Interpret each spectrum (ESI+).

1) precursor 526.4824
strong (>30%): 270.2422 [C16H32NO2+]
medium (5-30%): 92.0704 [C3H10NO2+] 256.2267 [C15H30NO2+] 284.2574 [C17H34NO2+] 288.2532 [C16H34NO3+]
weak (<5%): 508.4712
Which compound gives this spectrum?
The ion is C32H64NO4+. Retention time: 410 s.

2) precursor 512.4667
strong (>30%): 256.2266 [C15H30NO2+] 270.2421 [C16H32NO2+]
medium (5-30%): 92.0705 [C3H10NO2+] 288.2533 [C16H34NO3+]
weak (<5%): 274.2371 [C15H32NO3+] 494.4529
Annotation?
Tentative composition C31H62NO4+. Retention time: 399 s.

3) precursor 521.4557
strong (>30%): 81.0700 [C6H9+] 83.0856 [C6H11+] 95.0854 [C7H11+] 97.1012 [C7H13+] 109.1011 [C8H13+] 521.4554 [C33H61O4+ precursor]
medium (5-30%): 79.0544 [C6H7+] 85.1011 [C6H13+] 93.0699 [C7H9+] 107.0854 [C8H11+] 111.1168 [C8H15+] 121.1013 [C9H13+] 123.1168 [C9H15+] 135.1166 [C10H15+] 137.1325 [C10H17+] 271.2267 [C16H31O3+]
weak (<5%): 97.0647 149.1324 [C11H17+] 151.1187 159.9280 163.1484 179.1791 233.2265 251.2365 [C17H31O+] 394.3554 457.2417
What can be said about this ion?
The ion is C33H61O4+. Class: Glycerolipids. Retention time: 461 s.

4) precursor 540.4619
strong (>30%): 271.2265 [C16H31O3+]
medium (5-30%): 81.0699 [C6H9+] 83.0856 [C6H11+] 85.1014 [C6H13+] 95.0854 [C7H11+] 97.1011 [C7H13+] 109.1012 [C8H13+] 123.1164 [C9H15+] 217.1953 [C16H25+] 505.4243 [C32H57O4+ (H2O + NH3 lost)]
weak (<5%): 79.0543 119.0857 121.1008 135.1168 151.1479 [C11H19+] 309.2419
Which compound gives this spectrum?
[M+NH4]+ of DG 13:0_16:2, C32H58O5 (rule-based lipid annotation). Retention time: 390 s.

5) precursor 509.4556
strong (>30%): 81.0700 [C6H9+] 95.0854 [C7H11+] 109.1012 [C8H13+] 509.4560 [C32H61O4+ precursor]
medium (5-30%): 83.0856 [C6H11+] 85.1012 [C6H13+] 97.1012 [C7H13+] 111.1166 [C8H15+] 123.1169 [C9H15+] 137.1322 [C10H17+]
weak (<5%): 151.1474 211.2054 317.6566 394.3156
Annotation?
Tentative composition C32H61O4+. May be an in-source fragment. Retention time: 461 s.

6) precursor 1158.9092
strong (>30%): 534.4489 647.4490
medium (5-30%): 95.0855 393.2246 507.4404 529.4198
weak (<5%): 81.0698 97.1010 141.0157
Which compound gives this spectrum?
Unknown. Retention time: 396 s.

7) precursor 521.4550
strong (>30%): 81.0700 [C6H9+] 83.0856 [C6H11+] 95.0855 [C7H11+] 97.1012 [C7H13+] 109.1008 [C8H13+] 521.4551 [C33H61O4+ precursor]
medium (5-30%): 79.0544 [C6H7+] 85.1010 [C6H13+] 93.0701 [C7H9+] 107.0854 [C8H11+] 111.1167 [C8H15+] 121.1010 [C9H13+] 123.1166 [C9H15+] 177.0551 408.2669 424.2288
weak (<5%): 75.9878 102.0900 156.8477
Identity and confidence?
Likely formula C33H62O5 ([M+H-H2O]+, ion C33H61O4+). Retention time: 419 s.

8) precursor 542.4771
strong (>30%): 507.4397 [C32H59O4+ (H2O + NH3 lost)]
medium (5-30%): 79.0544 [C6H7+] 81.0699 [C6H9+] 83.0855 [C6H11+] 95.0853 [C7H11+] 97.1010 [C7H13+] 109.1010 [C8H13+] 111.1168 [C8H15+] 121.1010 [C9H13+] 123.1165 [C9H15+] 135.1163 [C10H15+] 271.2266 [C16H31O3+] 311.2570 [C19H35O3+]
weak (<5%): 85.1012 [C6H13+] 93.0698 [C7H9+] 237.2211 [C16H29O+]
Identity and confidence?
[M+NH4]+ of DG 13:0_16:1, C32H60O5 (rule-based lipid annotation). Retention time: 408 s.

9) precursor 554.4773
strong (>30%): 109.1012 [C8H13+] 271.2262 [C16H31O3+] 519.4390 [C33H59O4+ (H2O + NH3 lost)]
medium (5-30%): 81.0699 [C6H9+] 83.0855 [C6H11+] 95.0855 [C7H11+] 123.1164 [C9H15+] 135.1173 [C10H15+] 285.2422 [C17H33O3+] 316.1539 548.1127
weak (<5%): 97.1009 [C7H13+] 169.1029
Which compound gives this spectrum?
The ion is C33H64NO5+. Class: Glycerolipids. Retention time: 400 s.

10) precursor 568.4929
strong (>30%): 95.0854 [C7H11+] 299.2572 [C18H35O3+]
medium (5-30%): 81.0699 [C6H9+] 83.0857 [C6H11+] 85.1011 [C6H13+] 109.1009 [C8H13+] 111.1169 [C8H15+] 123.1166 [C9H15+] 151.1479 [C11H19+] 217.1949 [C16H25+] 297.2418 [C18H33O3+] 309.2422 [C19H33O3+] 311.2570 [C19H35O3+] 533.4543 [C34H61O4+ (H2O + NH3 lost)]
weak (<5%): 97.1011 285.2419 [C17H33O3+]
Annotation?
diacylglycerol; DG 31:2; C34H62O5; [M+NH4]+. Retention time: 418 s.

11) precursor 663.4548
strong (>30%): 383.1403 [C22H24O4P+] 439.2031 [C26H32O4P+] 495.2655 [C30H40O4P+ (C12H24 lost)] 551.3281 [C34H48O4P+ (C8H16 lost)]
medium (5-30%): 327.0777 [C18H16O4P+] 607.3911 [C38H56O4P+ (C4H8 lost)] 663.4608 [C42H64O4P+ precursor]
Which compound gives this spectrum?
The ion is C42H64O4P+. Class: Organic phosphoric acids and derivatives. Retention time: 451 s.

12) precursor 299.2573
strong (>30%): 95.0855 [C7H11+] 299.2575 [C18H35O3+ precursor]
medium (5-30%): 81.0700 [C6H9+] 83.0854 [C6H11+] 85.1012 [C6H13+] 109.1013 [C8H13+ (C10H22O3 lost)] 111.1164 [C8H15+ (C10H20O3 lost)] 243.2310 [C15H31O2+ (C3H4O lost)]
weak (<5%): 104.0803 123.1166 [C9H15+ (C9H20O3 lost)] 196.0565
Which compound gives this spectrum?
The ion is C18H35O3+. May be an in-source fragment. Retention time: 384 s.

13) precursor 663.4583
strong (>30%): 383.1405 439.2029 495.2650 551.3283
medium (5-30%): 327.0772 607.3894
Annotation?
Not annotated. Retention time: 450 s.

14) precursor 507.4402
strong (>30%): 81.0699 [C6H9+] 83.0857 [C6H11+] 95.0855 [C7H11+] 97.1011 [C7H13+] 109.1010 [C8H13+] 507.4409 [C32H59O4+ precursor]
medium (5-30%): 85.1011 [C6H13+] 107.0855 [C8H11+] 121.1008 [C9H13+] 123.1168 [C9H15+] 135.1165 [C10H15+] 137.1322 [C10H17+] 237.2207 [C16H29O+]
weak (<5%): 78.0113 79.0547 [C6H7+] 93.0701 [C7H9+] 130.0156 174.8189 245.0660
Annotation?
The ion is C32H59O4+. Class: Glycerolipids. Retention time: 407 s.

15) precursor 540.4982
strong (>30%): 270.2424 [C16H32NO2+]
medium (5-30%): 92.0706 [C3H10NO2+] 288.2524 [C16H34NO3+]
weak (<5%): 298.2731
What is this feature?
The ion is C33H66NO4+. Retention time: 428 s.

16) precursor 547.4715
strong (>30%): 81.0701 [C6H9+] 95.0856 [C7H11+] 109.1012 [C8H13+] 299.2573 [C18H35O3+] 547.4719 [C35H63O4+ precursor]
medium (5-30%): 83.0857 [C6H11+] 93.0700 [C7H9+] 123.1168 [C9H15+] 133.1008 [C10H13+] 193.0119 224.8821 231.2099 [C17H27+] 243.1700 287.7172
weak (<5%): 85.1024
Identity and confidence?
Tentative composition C35H63O4+. Retention time: 432 s.

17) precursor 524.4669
strong (>30%): 270.2423 [C16H32NO2+]
medium (5-30%): 92.0705 [C3H10NO2+] 256.2268 [C15H30NO2+] 288.2523 [C16H34NO3+]
Identity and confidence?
Likely formula C32H61NO4 ([M+H]+, ion C32H62NO4+). Retention time: 384 s.

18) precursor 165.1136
strong (>30%): 83.0604 [C4H7N2+ (C4H6N2 lost)] 148.0867 [C8H10N3+ (NH3 lost)] 165.1135 [C8H13N4+ precursor]
medium (5-30%): 107.0603 [C6H7N2+ (C2H6N2 lost)] 123.0914 [C7H11N2+ (CH2N2 lost)] 124.0868 [C6H10N3+ (C2H3N lost)]
weak (<5%): 122.0709 [C6H8N3+ (C2H5N lost)] 124.0758 147.0918
Identity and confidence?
The ion is C8H13N4+. Retention time: 459 s.

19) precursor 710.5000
strong (>30%): 521.4562 [C33H61O4+ (C3H12NO6P lost)]
medium (5-30%): 81.0700 [C6H9+] 83.0857 [C6H11+] 95.0854 [C7H11+] 97.1011 [C7H13+] 109.1010 [C8H13+] 123.1165 [C9H15+] 271.2264 [C16H31O3+]
weak (<5%): 111.1165 [C8H15+] 121.1010 135.1161
What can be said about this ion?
Likely formula C36H69O10P ([M+NH4]+, ion C36H73NO10P+). Retention time: 464 s.

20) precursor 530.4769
strong (>30%): 271.2261 [C16H31O3+] 299.2570 [C18H35O3+] 495.4396 [C31H59O4+ (H2O + NH3 lost)]
medium (5-30%): 81.0700 [C6H9+] 83.0855 [C6H11+] 85.1012 [C6H13+] 95.0854 [C7H11+] 97.1010 [C7H13+] 109.1010 [C8H13+] 123.1167 [C9H15+] 495.5073
weak (<5%): 111.1167 115.9102 271.2548 299.2880 424.9630
Annotation?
Level 3: DG 13:0_15:0 | C31H60O5 | [M+NH4]+. Retention time: 426 s.

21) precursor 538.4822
strong (>30%): 270.2423 [C16H32NO2+]
medium (5-30%): 92.0706 [C3H10NO2+] 288.2525 [C16H34NO3+]
Annotation?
The ion is C33H64NO4+. Retention time: 395 s.

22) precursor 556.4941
strong (>30%): 95.0854 [C7H11+] 285.2419 [C17H33O3+] 299.2575 [C18H35O3+] 311.2573 [C19H35O3+] 521.4548 [C33H61O4+ (H2O + NH3 lost)]
medium (5-30%): 81.0700 [C6H9+] 83.0856 [C6H11+] 85.1014 [C6H13+] 87.9470 93.0697 [C7H9+] 97.1012 [C7H13+] 107.0857 [C8H11+] 109.1013 [C8H13+] 111.1167 [C8H15+] 121.1008 [C9H13+] 123.1169 [C9H15+] 137.1324 [C10H17+] 224.2502 259.1365 271.2263 [C16H31O3+] 297.2423 [C18H33O3+] 325.2748 457.1555
weak (<5%): 87.0512 108.9592 290.8288
What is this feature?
Head-group and chain ions give diacylglycerol: DG 14:0_16:1, C33H62O5, [M+NH4]+. Retention time: 433 s.

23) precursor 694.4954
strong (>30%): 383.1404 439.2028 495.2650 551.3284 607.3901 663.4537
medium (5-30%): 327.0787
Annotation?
No annotation. Retention time: 451 s.

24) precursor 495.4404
strong (>30%): 81.0700 [C6H9+] 83.0856 [C6H11+] 95.0855 [C7H11+] 97.1011 [C7H13+] 109.1012 [C8H13+] 495.4404 [C31H59O4+ precursor]
medium (5-30%): 85.1012 [C6H13+] 111.1165 [C8H15+] 123.1167 [C9H15+] 137.1323 [C10H17+]
weak (<5%): 85.0647 125.1321 151.1484 [C11H19+] 179.1782 225.2208 246.1039
Best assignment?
Tentative composition C31H59O4+. Retention time: 460 s.

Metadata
Organism or sample type: Bacillus cereus
Acquired on: Q Exactive
Study design: Bacillus cereus AH187 wild type and mutant strains were grown on solid LB medium for 48 h. The design compares mutants with the wild type by untargeted mass spectrometry.
Preparation in this study: Solid LB culture, 48 h; LC-MS/MS on a Q Exactive.
Time: 48 h
Genotype: cesPT mutant
Medium: LB agar
Strain: AH187
Study: Baccereus
